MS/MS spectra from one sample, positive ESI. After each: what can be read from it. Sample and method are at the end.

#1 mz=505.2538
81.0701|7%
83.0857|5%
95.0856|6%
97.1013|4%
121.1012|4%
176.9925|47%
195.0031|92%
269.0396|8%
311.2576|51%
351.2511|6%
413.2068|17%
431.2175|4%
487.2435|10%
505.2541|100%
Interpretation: Lipid LPG 16:1 (C22H43O9P, [M+Na]+); chains and positions are not fixed. RT = 10.0 min.
Peak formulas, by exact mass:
  m/z 505.2541 C22H43NaO9P+ (precursor)
  m/z 487.2435 C22H41NaO8P+ (loss of H2O)
  m/z 431.2175 C19H37NaO7P+ (loss of C3H6O2)
  m/z 413.2068 C19H35NaO6P+ (loss of C3H8O3)
  m/z 351.2511 C19H36NaO4+
  m/z 311.2576 C19H35O3+
  m/z 195.0031 C3H9NaO6P+
  m/z 176.9925 C3H7NaO5P+
  m/z 121.1012 C9H13+
  m/z 95.0856 C7H11+
  m/z 83.0857 C6H11+
  m/z 81.0701 C6H9+

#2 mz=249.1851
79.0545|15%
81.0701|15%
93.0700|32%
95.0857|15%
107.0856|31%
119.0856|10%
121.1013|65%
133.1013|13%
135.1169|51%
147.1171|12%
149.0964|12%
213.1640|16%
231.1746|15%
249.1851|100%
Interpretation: Ion formula C16H25O2+; adduct and structure open. RT = 10.4 min.
Peak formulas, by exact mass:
  m/z 249.1851 C16H25O2+ (precursor)
  m/z 231.1746 C16H23O+ (loss of H2O)
  m/z 213.1640 C16H21+ (loss of 2 H2O)
  m/z 149.0964 C10H13O+
  m/z 147.1171 C11H15+
  m/z 135.1169 C10H15+
  m/z 133.1013 C10H13+
  m/z 121.1013 C9H13+
  m/z 119.0856 C9H11+
  m/z 107.0856 C8H11+
  m/z 95.0857 C7H11+
  m/z 93.0700 C7H9+
  m/z 81.0701 C6H9+
  m/z 79.0545 C6H7+

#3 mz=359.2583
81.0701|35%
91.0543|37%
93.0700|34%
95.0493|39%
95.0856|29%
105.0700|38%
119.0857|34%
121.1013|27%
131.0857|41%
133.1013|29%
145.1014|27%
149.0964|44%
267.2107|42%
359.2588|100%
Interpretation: Ion formula C23H35O3+; adduct and structure open. RT = 10.1 min.
Peak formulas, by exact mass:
  m/z 359.2588 C23H35O3+ (precursor)
  m/z 267.2107 C20H27+ (loss of C3H8O3)
  m/z 149.0964 C10H13O+
  m/z 145.1014 C11H13+
  m/z 133.1013 C10H13+
  m/z 131.0857 C10H11+
  m/z 121.1013 C9H13+
  m/z 119.0857 C9H11+
  m/z 105.0700 C8H9+
  m/z 95.0856 C7H11+
  m/z 95.0493 C6H7O+
  m/z 93.0700 C7H9+
  m/z 91.0543 C7H7+
  m/z 81.0701 C6H9+

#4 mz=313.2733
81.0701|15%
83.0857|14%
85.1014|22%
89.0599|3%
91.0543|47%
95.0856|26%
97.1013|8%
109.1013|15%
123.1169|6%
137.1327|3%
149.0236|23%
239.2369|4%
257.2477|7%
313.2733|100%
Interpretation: Ion formula C19H37O3+; adduct and structure open. May be an in-source fragment. RT = 10.5 min.
Peak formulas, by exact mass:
  m/z 313.2733 C19H37O3+ (precursor)
  m/z 257.2477 C16H33O2+ (loss of C3H4O)
  m/z 239.2369 C16H31O+ (loss of C3H6O2)
  m/z 137.1327 C10H17+
  m/z 123.1169 C9H15+
  m/z 109.1013 C8H13+
  m/z 97.1013 C7H13+
  m/z 95.0856 C7H11+
  m/z 91.0543 C7H7+
  m/z 85.1014 C6H13+
  m/z 83.0857 C6H11+
  m/z 81.0701 C6H9+

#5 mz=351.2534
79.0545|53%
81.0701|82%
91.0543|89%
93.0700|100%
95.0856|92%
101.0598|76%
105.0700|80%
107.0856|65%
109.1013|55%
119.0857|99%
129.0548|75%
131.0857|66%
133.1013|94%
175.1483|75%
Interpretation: Ion C21H35O4+, likely [M+H]+ of C21H34O4; structure open. RT = 10.3 min.
Peak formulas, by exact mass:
  m/z 175.1483 C13H19+
  m/z 133.1013 C10H13+
  m/z 131.0857 C10H11+
  m/z 129.0548 C6H9O3+
  m/z 119.0857 C9H11+
  m/z 109.1013 C8H13+
  m/z 107.0856 C8H11+
  m/z 105.0700 C8H9+
  m/z 101.0598 C5H9O2+
  m/z 95.0856 C7H11+
  m/z 93.0700 C7H9+
  m/z 91.0543 C7H7+
  m/z 81.0701 C6H9+
  m/z 79.0545 C6H7+

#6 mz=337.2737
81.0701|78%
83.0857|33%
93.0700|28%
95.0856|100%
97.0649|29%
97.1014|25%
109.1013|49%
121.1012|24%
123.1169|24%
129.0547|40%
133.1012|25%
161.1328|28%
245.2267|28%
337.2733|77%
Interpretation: Ion formula C21H37O3+; adduct and structure open. RT = 10.3 min.
Peak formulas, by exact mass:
  m/z 337.2733 C21H37O3+ (precursor)
  m/z 245.2267 C18H29+ (loss of C3H8O3)
  m/z 161.1328 C12H17+
  m/z 133.1012 C10H13+
  m/z 129.0547 C6H9O3+
  m/z 123.1169 C9H15+
  m/z 121.1012 C9H13+
  m/z 109.1013 C8H13+
  m/z 97.1014 C7H13+
  m/z 97.0649 C6H9O+
  m/z 95.0856 C7H11+
  m/z 93.0700 C7H9+
  m/z 83.0857 C6H11+
  m/z 81.0701 C6H9+

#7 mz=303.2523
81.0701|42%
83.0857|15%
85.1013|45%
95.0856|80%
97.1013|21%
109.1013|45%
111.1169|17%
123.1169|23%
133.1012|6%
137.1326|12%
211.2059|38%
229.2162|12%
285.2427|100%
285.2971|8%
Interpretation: Tentative: MG 14:0 (C17H34O4, [M+H]+). RT = 10.1 min.
Peak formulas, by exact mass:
  m/z 285.2427 C17H33O3+ (loss of H2O)
  m/z 229.2162 C14H29O2+ (loss of C3H6O2)
  m/z 211.2059 C14H27O+ (loss of C3H8O3)
  m/z 137.1326 C10H17+
  m/z 123.1169 C9H15+
  m/z 111.1169 C8H15+
  m/z 109.1013 C8H13+
  m/z 97.1013 C7H13+
  m/z 95.0856 C7H11+
  m/z 85.1013 C6H13+
  m/z 83.0857 C6H11+
  m/z 81.0701 C6H9+

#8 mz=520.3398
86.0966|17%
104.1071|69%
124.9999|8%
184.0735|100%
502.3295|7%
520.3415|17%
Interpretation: Level 3: LPC 18:2 | C26H50NO7P | [M+H]+. RT = 10.0 min.
Peak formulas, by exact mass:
  m/z 520.3415 C26H51NO7P+ (precursor)
  m/z 502.3295 C26H49NO6P+ (loss of H2O)
  m/z 184.0735 C5H15NO4P+
  m/z 124.9999 C2H6O4P+
  m/z 104.1071 C5H14NO+
  m/z 86.0966 C5H12N+

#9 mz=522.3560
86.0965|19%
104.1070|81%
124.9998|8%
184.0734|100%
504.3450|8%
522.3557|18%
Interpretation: lysophosphatidylcholine; LPC 18:1; C26H52NO7P; [M+H]+. Double-bond position and branching are not determined. RT = 10.3 min.
Peak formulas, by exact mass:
  m/z 522.3557 C26H53NO7P+ (precursor)
  m/z 504.3450 C26H51NO6P+ (loss of H2O)
  m/z 184.0734 C5H15NO4P+
  m/z 124.9998 C2H6O4P+
  m/z 104.1070 C5H14NO+
  m/z 86.0965 C5H12N+

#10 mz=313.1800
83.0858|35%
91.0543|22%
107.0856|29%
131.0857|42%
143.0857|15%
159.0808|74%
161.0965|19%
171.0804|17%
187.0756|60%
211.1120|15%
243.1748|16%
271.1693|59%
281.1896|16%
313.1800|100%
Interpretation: Ion formula C20H25O3+; adduct and structure open. RT = 10.1 min.
Peak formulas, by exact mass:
  m/z 313.1800 C20H25O3+ (precursor)
  m/z 271.1693 C18H23O2+ (loss of C2H2O)
  m/z 243.1748 C17H23O+ (loss of C3H2O2)
  m/z 211.1120 C15H15O+
  m/z 187.0756 C12H11O2+
  m/z 171.0804 C12H11O+
  m/z 161.0965 C11H13O+
  m/z 159.0808 C11H11O+
  m/z 143.0857 C11H11+
  m/z 131.0857 C10H11+
  m/z 107.0856 C8H11+
  m/z 91.0543 C7H7+
  m/z 83.0858 C6H11+

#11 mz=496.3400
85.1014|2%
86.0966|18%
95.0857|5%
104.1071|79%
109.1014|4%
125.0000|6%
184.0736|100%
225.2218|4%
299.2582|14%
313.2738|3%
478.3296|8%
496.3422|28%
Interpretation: [M+H]+ of LPC 16:0, C24H50NO7P (rule-based lipid annotation). RT = 10.2 min.
Peak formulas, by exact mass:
  m/z 496.3422 C24H51NO7P+ (precursor)
  m/z 478.3296 C24H49NO6P+ (loss of H2O)
  m/z 299.2582 C18H35O3+
  m/z 225.2218 C15H29O+
  m/z 184.0736 C5H15NO4P+
  m/z 125.0000 C2H6O4P+
  m/z 104.1071 C5H14NO+
  m/z 95.0857 C7H11+
  m/z 86.0966 C5H12N+

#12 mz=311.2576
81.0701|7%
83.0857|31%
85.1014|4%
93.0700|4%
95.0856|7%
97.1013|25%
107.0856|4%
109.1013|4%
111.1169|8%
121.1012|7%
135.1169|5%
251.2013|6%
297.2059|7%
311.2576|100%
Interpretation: Ion formula C19H35O3+; adduct and structure open. Likely class: Glycerolipids. RT = 10.5 min.
Peak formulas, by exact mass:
  m/z 311.2576 C19H35O3+ (precursor)
  m/z 251.2013 C16H27O2+ (loss of C3H8O)
  m/z 135.1169 C10H15+
  m/z 121.1012 C9H13+
  m/z 111.1169 C8H15+
  m/z 109.1013 C8H13+
  m/z 107.0856 C8H11+
  m/z 97.1013 C7H13+
  m/z 95.0856 C7H11+
  m/z 93.0700 C7H9+
  m/z 85.1014 C6H13+
  m/z 83.0857 C6H11+
  m/z 81.0701 C6H9+

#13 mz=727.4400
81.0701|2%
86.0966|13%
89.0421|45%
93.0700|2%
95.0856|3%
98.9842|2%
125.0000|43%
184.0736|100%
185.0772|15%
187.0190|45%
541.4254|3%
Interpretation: No confident match or formula. RT = 10.5 min

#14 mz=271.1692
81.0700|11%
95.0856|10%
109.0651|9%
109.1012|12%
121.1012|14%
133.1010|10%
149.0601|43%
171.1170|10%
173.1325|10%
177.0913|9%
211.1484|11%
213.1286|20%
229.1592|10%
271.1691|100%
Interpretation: Ion formula C18H23O2+; adduct and structure open. RT = 10.4 min.
Peak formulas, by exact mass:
  m/z 271.1691 C18H23O2+ (precursor)
  m/z 229.1592 C16H21O+ (loss of C2H2O)
  m/z 211.1484 C16H19+ (loss of C2H4O2)
  m/z 177.0913 C11H13O2+ (loss of C7H10)
  m/z 173.1325 C13H17+ (loss of C5H6O2)
  m/z 171.1170 C13H15+
  m/z 149.0601 C9H9O2+
  m/z 133.1010 C10H13+
  m/z 121.1012 C9H13+
  m/z 109.1012 C8H13+
  m/z 109.0651 C7H9O+
  m/z 95.0856 C7H11+
  m/z 81.0700 C6H9+

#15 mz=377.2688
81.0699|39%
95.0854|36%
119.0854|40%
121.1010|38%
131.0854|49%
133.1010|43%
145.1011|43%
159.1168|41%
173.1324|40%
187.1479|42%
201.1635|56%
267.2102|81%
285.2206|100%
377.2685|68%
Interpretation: Ion formula C23H37O4+; adduct and structure open. RT = 10.1 min.
Peak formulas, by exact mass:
  m/z 377.2685 C23H37O4+ (precursor)
  m/z 285.2206 C20H29O+ (loss of C3H8O3)
  m/z 267.2102 C20H27+
  m/z 201.1635 C15H21+
  m/z 187.1479 C14H19+
  m/z 173.1324 C13H17+
  m/z 159.1168 C12H15+
  m/z 145.1011 C11H13+
  m/z 133.1010 C10H13+
  m/z 131.0854 C10H11+
  m/z 121.1010 C9H13+
  m/z 119.0854 C9H11+
  m/z 95.0854 C7H11+
  m/z 81.0699 C6H9+

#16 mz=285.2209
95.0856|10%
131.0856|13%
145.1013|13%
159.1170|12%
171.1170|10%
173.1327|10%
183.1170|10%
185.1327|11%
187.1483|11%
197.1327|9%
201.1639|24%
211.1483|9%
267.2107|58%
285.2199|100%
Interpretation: Ion formula C20H29O+; adduct and structure open. Likely class: Fatty Acyls. RT = 10.1 min.
Peak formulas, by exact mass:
  m/z 285.2199 C20H29O+ (precursor)
  m/z 267.2107 C20H27+ (loss of H2O)
  m/z 211.1483 C16H19+ (loss of C4H10O)
  m/z 201.1639 C15H21+ (loss of C5H8O)
  m/z 197.1327 C15H17+ (loss of C5H12O)
  m/z 187.1483 C14H19+ (loss of C6H10O)
  m/z 185.1327 C14H17+
  m/z 183.1170 C14H15+
  m/z 173.1327 C13H17+
  m/z 171.1170 C13H15+
  m/z 159.1170 C12H15+
  m/z 145.1013 C11H13+
  m/z 131.0856 C10H11+
  m/z 95.0856 C7H11+

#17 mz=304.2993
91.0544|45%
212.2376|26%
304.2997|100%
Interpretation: Benzododecinium, CCCCCCCCCCCC[N+](C)(C)Cc1ccccc1 or a close isomer (C21H38N, [M]+). RT = 10.1 min.
Peak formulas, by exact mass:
  m/z 304.2997 C21H38N+ (precursor)
  m/z 212.2376 C14H30N+ (loss of C7H8)
  m/z 91.0544 C7H7+
Possible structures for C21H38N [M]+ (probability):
  Benzododecinium, CCCCCCCCCCCC[N+](C)(C)Cc1ccccc1, p=97%
  none of these, p=3%

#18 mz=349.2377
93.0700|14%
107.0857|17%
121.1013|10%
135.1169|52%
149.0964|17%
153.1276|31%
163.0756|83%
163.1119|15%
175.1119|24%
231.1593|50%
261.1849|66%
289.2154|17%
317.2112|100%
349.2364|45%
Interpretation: Ion C21H33O4+, likely [M+H]+ of C21H32O4; structure open. RT = 10.5 min.
Peak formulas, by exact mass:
  m/z 349.2364 C21H33O4+ (precursor)
  m/z 317.2112 C20H29O3+ (loss of CH4O)
  m/z 261.1849 C17H25O2+ (loss of C4H8O2)
  m/z 231.1593 C12H23O4+
  m/z 175.1119 C12H15O+
  m/z 163.1119 C11H15O+
  m/z 163.0756 C10H11O2+
  m/z 153.1276 C10H17O+
  m/z 149.0964 C10H13O+
  m/z 135.1169 C10H15+
  m/z 121.1013 C9H13+
  m/z 107.0857 C8H11+
  m/z 93.0700 C7H9+

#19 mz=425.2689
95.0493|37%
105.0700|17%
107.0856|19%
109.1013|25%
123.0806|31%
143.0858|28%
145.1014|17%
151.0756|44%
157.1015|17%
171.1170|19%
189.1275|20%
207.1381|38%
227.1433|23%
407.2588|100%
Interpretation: Ion formula C27H37O4+; adduct and structure open. RT = 10.1 min.
Peak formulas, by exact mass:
  m/z 407.2588 C27H35O3+ (loss of H2O)
  m/z 227.1433 C16H19O+
  m/z 207.1381 C13H19O2+
  m/z 189.1275 C13H17O+
  m/z 171.1170 C13H15+
  m/z 157.1015 C12H13+
  m/z 151.0756 C9H11O2+
  m/z 145.1014 C11H13+
  m/z 143.0858 C11H11+
  m/z 123.0806 C8H11O+
  m/z 109.1013 C8H13+
  m/z 107.0856 C8H11+
  m/z 105.0700 C8H9+
  m/z 95.0493 C6H7O+

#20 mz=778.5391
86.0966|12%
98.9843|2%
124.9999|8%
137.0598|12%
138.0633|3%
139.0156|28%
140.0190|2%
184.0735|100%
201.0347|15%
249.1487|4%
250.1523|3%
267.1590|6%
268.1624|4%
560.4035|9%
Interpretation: [M+H]+ of PC 36:6, C44H76NO8P (rule-based lipid annotation). Sum composition; the individual chains are not resolved. RT = 10.5 min.
Peak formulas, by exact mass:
  m/z 267.1590 C15H23O4+
  m/z 249.1487 C15H21O3+
  m/z 184.0735 C5H15NO4P+
  m/z 139.0156 C3H8O4P+
  m/z 137.0598 C8H9O2+
  m/z 124.9999 C2H6O4P+
  m/z 86.0966 C5H12N+

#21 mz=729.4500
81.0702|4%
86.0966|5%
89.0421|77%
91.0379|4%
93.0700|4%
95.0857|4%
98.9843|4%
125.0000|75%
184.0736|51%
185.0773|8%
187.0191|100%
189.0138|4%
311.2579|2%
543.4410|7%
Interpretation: No confident match or formula. RT = 10.6 min

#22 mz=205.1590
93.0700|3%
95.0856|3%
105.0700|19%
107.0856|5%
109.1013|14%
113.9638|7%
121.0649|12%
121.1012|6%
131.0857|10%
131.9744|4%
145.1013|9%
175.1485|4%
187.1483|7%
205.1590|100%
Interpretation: Ion formula C14H21O+; adduct and structure open. RT = 10.2 min.
Peak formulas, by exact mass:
  m/z 205.1590 C14H21O+ (precursor)
  m/z 187.1483 C14H19+ (loss of H2O)
  m/z 175.1485 C13H19+ (loss of CH2O)
  m/z 145.1013 C11H13+ (loss of C3H8O)
  m/z 131.0857 C10H11+ (loss of C4H10O)
  m/z 121.1012 C9H13+ (loss of C5H8O)
  m/z 121.0649 C8H9O+ (loss of C6H12)
  m/z 109.1013 C8H13+ (loss of C6H8O)
  m/z 107.0856 C8H11+ (loss of C6H10O)
  m/z 105.0700 C8H9+
  m/z 95.0856 C7H11+
  m/z 93.0700 C7H9+

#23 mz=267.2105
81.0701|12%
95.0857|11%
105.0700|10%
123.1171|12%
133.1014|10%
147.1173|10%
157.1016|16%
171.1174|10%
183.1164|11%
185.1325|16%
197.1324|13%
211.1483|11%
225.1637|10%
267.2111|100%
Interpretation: Ion formula C20H27+; adduct and structure open. RT = 10.1 min.
Peak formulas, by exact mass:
  m/z 267.2111 C20H27+ (precursor)
  m/z 225.1637 C17H21+ (loss of C3H6)
  m/z 211.1483 C16H19+ (loss of C4H8)
  m/z 197.1324 C15H17+ (loss of C5H10)
  m/z 185.1325 C14H17+ (loss of C6H10)
  m/z 183.1164 C14H15+ (loss of C6H12)
  m/z 171.1174 C13H15+ (loss of C7H12)
  m/z 157.1016 C12H13+
  m/z 147.1173 C11H15+
  m/z 133.1014 C10H13+
  m/z 123.1171 C9H15+
  m/z 105.0700 C8H9+
  m/z 95.0857 C7H11+
  m/z 81.0701 C6H9+

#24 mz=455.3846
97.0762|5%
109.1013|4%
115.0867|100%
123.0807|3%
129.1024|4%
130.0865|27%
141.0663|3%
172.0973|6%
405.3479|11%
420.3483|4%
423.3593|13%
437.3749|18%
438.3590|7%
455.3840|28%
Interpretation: Ion C26H51N2O4+, likely [M+H]+ of C26H50N2O4; structure open. Likely class: Carboxylic acids and derivatives. RT = 10.3 min.
Peak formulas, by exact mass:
  m/z 455.3840 C26H51N2O4+ (precursor)
  m/z 438.3590 C26H48NO4+ (loss of NH3)
  m/z 437.3749 C26H49N2O3+ (loss of H2O)
  m/z 423.3593 C25H47N2O3+ (loss of CH4O)
  m/z 405.3479 C25H45N2O2+ (loss of CH6O2)
  m/z 172.0973 C8H14NO3+
  m/z 130.0865 C6H12NO2+
  m/z 129.1024 C6H13N2O+
  m/z 115.0867 C5H11N2O+
  m/z 97.0762 C5H9N2+

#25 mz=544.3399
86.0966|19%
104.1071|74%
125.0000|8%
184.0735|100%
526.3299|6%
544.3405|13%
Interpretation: [M+H]+ of LPC 20:4, C28H50NO7P (rule-based lipid annotation). RT = 10.1 min.
Peak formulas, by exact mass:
  m/z 544.3405 C28H51NO7P+ (precursor)
  m/z 526.3299 C28H49NO6P+ (loss of H2O)
  m/z 184.0735 C5H15NO4P+
  m/z 125.0000 C2H6O4P+
  m/z 104.1071 C5H14NO+
  m/z 86.0966 C5H12N+

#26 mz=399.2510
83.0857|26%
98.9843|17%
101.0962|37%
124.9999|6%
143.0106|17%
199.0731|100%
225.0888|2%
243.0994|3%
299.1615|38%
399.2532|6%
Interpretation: Tri(butoxyethyl)phosphate, C18H39O7P, [M+H]+, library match (level 2). SMILES CCCCOCCOP(=O)(OCCOCCCC)OCCOCCCC. RT = 10.4 min.
Peak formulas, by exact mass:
  m/z 399.2532 C18H40O7P+ (precursor)
  m/z 299.1615 C12H28O6P+
  m/z 243.0994 C8H20O6P+
  m/z 225.0888 C8H18O5P+
  m/z 199.0731 C6H16O5P+
  m/z 143.0106 C2H8O5P+
  m/z 124.9999 C2H6O4P+
  m/z 101.0962 C6H13O+
  m/z 98.9843 H4O4P+
  m/z 83.0857 C6H11+

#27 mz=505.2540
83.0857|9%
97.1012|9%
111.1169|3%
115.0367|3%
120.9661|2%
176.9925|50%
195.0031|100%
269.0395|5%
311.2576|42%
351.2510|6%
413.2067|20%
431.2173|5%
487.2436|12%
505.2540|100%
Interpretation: Lipid LPG 16:1 (C22H43O9P, [M+Na]+); chains and positions are not fixed. RT = 10.4 min.
Peak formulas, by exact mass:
  m/z 505.2540 C22H43NaO9P+ (precursor)
  m/z 487.2436 C22H41NaO8P+ (loss of H2O)
  m/z 431.2173 C19H37NaO7P+ (loss of C3H6O2)
  m/z 413.2067 C19H35NaO6P+ (loss of C3H8O3)
  m/z 351.2510 C19H36NaO4+
  m/z 311.2576 C19H35O3+
  m/z 195.0031 C3H9NaO6P+
  m/z 176.9925 C3H7NaO5P+
  m/z 97.1012 C7H13+
  m/z 83.0857 C6H11+

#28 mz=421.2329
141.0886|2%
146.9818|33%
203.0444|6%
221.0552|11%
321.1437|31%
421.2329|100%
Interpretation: Ion C18H39NaO7P+, likely [M+Na]+ of C18H39O7P; structure open. RT = 10.4 min.
Peak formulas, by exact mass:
  m/z 421.2329 C18H39NaO7P+ (precursor)
  m/z 321.1437 C12H27NaO6P+
  m/z 221.0552 C6H15NaO5P+
  m/z 203.0444 C6H13NaO4P+
  m/z 146.9818 C2H5NaO4P+
  m/z 141.0886 C6H14NaO2+
Possible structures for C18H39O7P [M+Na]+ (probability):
  Tri(butoxyethyl)phosphate, CCCCOCCOP(=O)(OCCOCCCC)OCCOCCCC, p=17%
  none of these, p=83%

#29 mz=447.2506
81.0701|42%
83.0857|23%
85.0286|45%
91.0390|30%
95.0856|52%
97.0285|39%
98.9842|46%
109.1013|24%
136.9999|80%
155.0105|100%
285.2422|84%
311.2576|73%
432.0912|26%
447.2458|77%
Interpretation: Ion formula C27H36NaO4+; adduct and structure open. This ion alone may not settle the call. RT = 10.0 min.
Peak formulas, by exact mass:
  m/z 447.2458 C27H36NaO4+ (precursor)
  m/z 109.1013 C8H13+
  m/z 97.0285 C5H5O2+
  m/z 95.0856 C7H11+
  m/z 91.0390 C3H7O3+
  m/z 85.0286 C4H5O2+
  m/z 83.0857 C6H11+
  m/z 81.0701 C6H9+

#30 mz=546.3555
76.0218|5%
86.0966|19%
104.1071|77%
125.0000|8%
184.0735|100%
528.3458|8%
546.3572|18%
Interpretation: [M+H]+ of LPC 20:3, C28H52NO7P (rule-based lipid annotation). RT = 10.2 min.
Peak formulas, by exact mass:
  m/z 546.3572 C28H53NO7P+ (precursor)
  m/z 528.3458 C28H51NO6P+ (loss of H2O)
  m/z 184.0735 C5H15NO4P+
  m/z 125.0000 C2H6O4P+
  m/z 104.1071 C5H14NO+
  m/z 86.0966 C5H12N+

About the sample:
Organism: Pseudo-nitzschia galaxiae
MS platform: Q-Exactive
Sample: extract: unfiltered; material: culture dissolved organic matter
Project: Pseudonitzschia Metabolomes
